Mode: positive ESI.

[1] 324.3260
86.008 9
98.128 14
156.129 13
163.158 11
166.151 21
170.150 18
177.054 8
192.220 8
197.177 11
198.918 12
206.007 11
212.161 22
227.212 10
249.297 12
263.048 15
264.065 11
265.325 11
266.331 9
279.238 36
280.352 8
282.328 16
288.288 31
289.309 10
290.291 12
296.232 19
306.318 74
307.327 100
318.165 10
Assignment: Unknown. RT 23.1 min.

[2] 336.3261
95.085 17 C7H11+
97.101 12 C7H13+
109.101 17 C8H13+
111.117 8 C8H15+
114.091 8 C6H12NO+
121.101 9 C9H13+
123.117 13 C9H15+
128.107 8 C7H14NO+
133.101 7 C10H13+
135.117 12 C10H15+
137.133 8 C10H17+
142.123 8 C8H16NO+
147.117 7 C11H15+
149.133 8 C11H17+
151.148 5 C11H19+
156.138 6 C9H18NO+
161.133 8 C12H17+
163.148 6 C12H19+
170.154 5 C10H20NO+
175.148 7 C13H19+
184.170 5 C11H22NO+
189.164 5
205.195 6 C15H25+
221.227 5 C16H29+
240.233 6 C15H30NO+
301.289 59 C22H37+
319.300 100 C22H39O+
336.326 87 precursor
Assignment: The ion is C22H42NO+. Confidence 0.99. RT 20.3 min.

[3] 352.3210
95.085 22 C7H11+
97.101 6 C7H13+
109.101 18 C8H13+
121.101 6 C9H13+
123.117 12 C9H15+
135.117 6 C10H15+
137.133 6 C10H17+
149.133 6 C11H17+
167.143 5 C11H19O+
223.170 4 C14H23O2+
289.289 5 C21H37+
299.274 6 C22H35+
307.300 16 C21H39O+
317.284 26 C22H37O+
335.294 100 C22H39O2+
352.321 14 precursor
Assignment: The ion is C22H42NO2+. Confidence 0.99. RT 21.1 min.

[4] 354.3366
95.085 50 C7H11+
97.101 100 C7H13+
109.101 41 C8H13+
111.117 74 C8H15+
121.101 25 C9H13+
123.117 45 C9H15+
125.133 24 C9H17+
133.101 14 C10H13+
135.117 26 C10H15+
137.133 18 C10H17+
139.112 16 C9H15O+
141.128 61 C9H17O+
147.117 19 C11H15+
149.133 18 C11H17+
153.128 15 C10H17O+
161.133 19 C12H17+
163.148 16 C12H19+
165.127 14 C11H17O+
175.148 18 C13H19+
179.143 13 C12H19O+
189.164 17 C14H21+
193.159 14 C13H21O+
291.305 23 C21H39+
301.289 34 C22H37+
309.316 57 C21H41O+
319.300 63 C22H39O+
337.311 41 C22H41O2+
354.337 39 precursor
Assignment: The ion is C22H44NO2+. Confidence 0.99. RT 22.7 min.

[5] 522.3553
104.107 36 C5H14NO+
184.073 100 C5H15NO4P+
504.344 8 C26H51NO6P+
522.354 12 precursor
Assignment: [M+H]+ of LPC 18:1, C26H52NO7P (rule-based lipid annotation). RT 21.2 min.

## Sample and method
Species: Homo sapiens
Acquired on: LTQ Orbitrap Velos
Sample metadata: treatment: icMERS-CoV infection; time: 12 h; method: lipidomics LC-MS/MS, positive mode, HSS T3, LTQ Orbitrap Velos; material: primary lung fibroblasts
Project: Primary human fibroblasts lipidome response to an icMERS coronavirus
